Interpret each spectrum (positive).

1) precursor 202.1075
73.0291 / 1.00 = C3H5O2+, 130.0865 / 0.49 = C6H12NO2+, 202.1075 / 0.46 = C9H16NO4+ (precursor), 84.0812 / 0.04 = C5H10N+, 156.1019 / 0.02
Annotation: Ion formula C9H16NO4+; adduct and structure open. (p = 0.99). Observed at 715 s.

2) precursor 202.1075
73.0290 / 1.00 = C3H5O2+, 130.0864 / 0.50 = C6H12NO2+, 202.1074 / 0.47 = C9H16NO4+ (precursor), 156.1017 / 0.03, 84.0812 / 0.02, 161.0820 / 0.02, 102.0912 / 0.01
Annotation: Ion formula C9H16NO4+; adduct and structure open. (p = 0.99). Observed at 709 s.

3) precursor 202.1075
73.0291 / 1.00 = C3H5O2+, 202.1075 / 0.45 = C9H16NO4+ (precursor), 130.0866 / 0.45 = C6H12NO2+, 161.0820 / 0.06 = C7H13O4+, 156.1024 / 0.03, 84.0812 / 0.03
Annotation: Ion formula C9H16NO4+; adduct and structure open. (p = 0.99). Observed at 698 s.

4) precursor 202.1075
73.0291 / 1.00 = C3H5O2+, 130.0865 / 0.47 = C6H12NO2+, 202.1075 / 0.45 = C9H16NO4+ (precursor), 161.0824 / 0.07 = C7H13O4+, 156.1017 / 0.03, 84.0817 / 0.02, 179.0924 / 0.01
Annotation: Ion formula C9H16NO4+; adduct and structure open. (p = 0.99). Observed at 681 s.

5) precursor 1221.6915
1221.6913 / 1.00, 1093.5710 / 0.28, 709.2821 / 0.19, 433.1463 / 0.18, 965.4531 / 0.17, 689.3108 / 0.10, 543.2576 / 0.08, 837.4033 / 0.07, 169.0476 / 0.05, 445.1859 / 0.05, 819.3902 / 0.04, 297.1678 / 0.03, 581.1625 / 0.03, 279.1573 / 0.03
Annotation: No confident match or formula. Observed at 689 s.

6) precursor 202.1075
73.0291 / 1.00 = C3H5O2+, 130.0865 / 0.48 = C6H12NO2+, 202.1075 / 0.42 = C9H16NO4+ (precursor), 84.0814 / 0.04, 156.1027 / 0.02, 161.0826 / 0.01
Annotation: Ion formula C9H16NO4+; adduct and structure open. (p = 0.99). Observed at 687 s.

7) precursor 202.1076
73.0290 / 1.00 = C3H5O2+, 202.1075 / 0.46 = C9H16NO4+ (precursor), 130.0865 / 0.45 = C6H12NO2+, 161.0823 / 0.03, 84.0813 / 0.03, 156.1017 / 0.02, 120.0559 / 0.01
Annotation: Ion formula C9H16NO4+; adduct and structure open. (p = 0.99). Observed at 721 s.

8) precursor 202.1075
73.0291 / 1.00 = C3H5O2+, 130.0865 / 0.54 = C6H12NO2+, 202.1075 / 0.44 = C9H16NO4+ (precursor), 84.0813 / 0.03, 156.1021 / 0.03, 161.0829 / 0.01
Annotation: Ion formula C9H16NO4+; adduct and structure open. (p = 0.99). Observed at 692 s.

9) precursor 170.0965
170.0966 / 1.00 = C12H12N+ (precursor), 92.0500 / 0.13 = C6H6N+, 93.0579 / 0.12 = C6H7N+•, 114.1279 / 0.04, 153.0699 / 0.01 = C12H9+, 57.0706 / 0.01, 62.9825 / 0.01, 97.1015 / 0.01
Annotation: Ion formula C12H12N+; adduct and structure open. (p = 1.00). Observed at 707 s.

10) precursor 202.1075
73.0290 / 1.00 = C3H5O2+, 130.0865 / 0.48 = C6H12NO2+, 202.1075 / 0.45 = C9H16NO4+ (precursor), 84.0815 / 0.03, 156.1022 / 0.02, 161.0816 / 0.01
Annotation: Ion formula C9H16NO4+; adduct and structure open. (p = 0.99). Observed at 726 s.

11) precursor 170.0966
170.0966 / 1.00 = C12H12N+ (precursor), 92.0500 / 0.12 = C6H6N+, 93.0578 / 0.11 = C6H7N+•, 114.1278 / 0.04, 57.0705 / 0.01, 153.0691 / 0.01, 70.0655 / 0.01 = C4H8N+, 55.0645 / 0.01
Annotation: Ion formula C12H12N+; adduct and structure open. Class: Benzene and substituted derivatives. (p = 1.00). Observed at 695 s.

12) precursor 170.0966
170.0966 / 1.00 = C12H12N+ (precursor), 92.0500 / 0.14 = C6H6N+, 93.0579 / 0.13 = C6H7N+•, 114.1280 / 0.04, 153.0692 / 0.01
Annotation: Ion formula C12H12N+; adduct and structure open. (p = 1.00). Observed at 719 s.

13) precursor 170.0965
170.0966 / 1.00 = C12H12N+ (precursor), 92.0501 / 0.12 = C6H6N+, 93.0579 / 0.11 = C6H7N+•, 114.1280 / 0.04, 142.0376 / 0.01, 138.1454 / 0.01, 145.0231 / 0.01, 93.9977 / 0.01, 72.9482 / 0.01
Annotation: Ion formula C12H12N+; adduct and structure open. (p = 1.00). Observed at 690 s.

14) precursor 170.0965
170.0966 / 1.00 = C12H12N+ (precursor), 92.0501 / 0.12 = C6H6N+, 93.0579 / 0.12 = C6H7N+•, 114.1279 / 0.04, 153.0703 / 0.01 = C12H9+, 143.0857 / 0.01 = C11H11+, 95.9677 / 0.01, 50.9920 / 0.01, 57.0453 / 0.01
Annotation: Ion formula C12H12N+; adduct and structure open. (p = 1.00). Observed at 702 s.

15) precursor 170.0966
170.0966 / 1.00 = C12H12N+ (precursor), 93.0578 / 0.12 = C6H7N+•, 92.0501 / 0.11 = C6H6N+, 114.1278 / 0.04, 153.0700 / 0.01 = C12H9+, 124.1221 / 0.01, 55.0662 / 0.01, 140.1081 / 0.01, 137.8654 / 0.01
Annotation: Ion formula C12H12N+; adduct and structure open. (p = 1.00). Observed at 713 s.

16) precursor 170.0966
170.0966 / 1.00 = C12H12N+ (precursor), 92.0500 / 0.13 = C6H6N+, 93.0578 / 0.12 = C6H7N+•, 114.1282 / 0.03, 153.0704 / 0.01 = C12H9+
Annotation: Ion formula C12H12N+; adduct and structure open. Class: Benzene and substituted derivatives. (p = 1.00). Observed at 724 s.

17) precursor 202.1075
73.0291 / 1.00 = C3H5O2+, 130.0865 / 0.48 = C6H12NO2+, 202.1074 / 0.45 = C9H16NO4+ (precursor), 84.0813 / 0.04 = C5H10N+, 156.1024 / 0.02
Annotation: Ion formula C9H16NO4+; adduct and structure open. (p = 0.99). Observed at 704 s.

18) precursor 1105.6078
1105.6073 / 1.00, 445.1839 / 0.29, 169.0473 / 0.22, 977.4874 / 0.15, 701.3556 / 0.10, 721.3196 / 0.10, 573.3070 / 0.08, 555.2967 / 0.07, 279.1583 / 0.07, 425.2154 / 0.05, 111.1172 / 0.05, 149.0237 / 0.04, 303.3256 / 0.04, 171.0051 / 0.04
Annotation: Unknown. Observed at 689 s.

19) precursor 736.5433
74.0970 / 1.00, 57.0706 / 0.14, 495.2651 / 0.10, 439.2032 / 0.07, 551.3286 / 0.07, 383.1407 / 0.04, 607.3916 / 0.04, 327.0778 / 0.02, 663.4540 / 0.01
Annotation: No annotation. Observed at 700 s.

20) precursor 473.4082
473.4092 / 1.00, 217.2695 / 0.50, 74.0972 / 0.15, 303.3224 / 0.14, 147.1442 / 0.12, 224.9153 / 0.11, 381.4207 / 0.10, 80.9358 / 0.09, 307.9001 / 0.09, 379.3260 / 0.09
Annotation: Unknown. Observed at 719 s.

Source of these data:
Source given for the study: environmental samples
Mass spectrometer: Q Exactive HF
Preparation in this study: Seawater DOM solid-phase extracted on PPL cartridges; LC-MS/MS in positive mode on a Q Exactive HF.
Sample metadata: material: seawater dissolved organic matter; setting: ocean cast 43; extract: PPL solid-phase extraction; method: LC-MS/MS positive mode, Q Exactive HF
Study: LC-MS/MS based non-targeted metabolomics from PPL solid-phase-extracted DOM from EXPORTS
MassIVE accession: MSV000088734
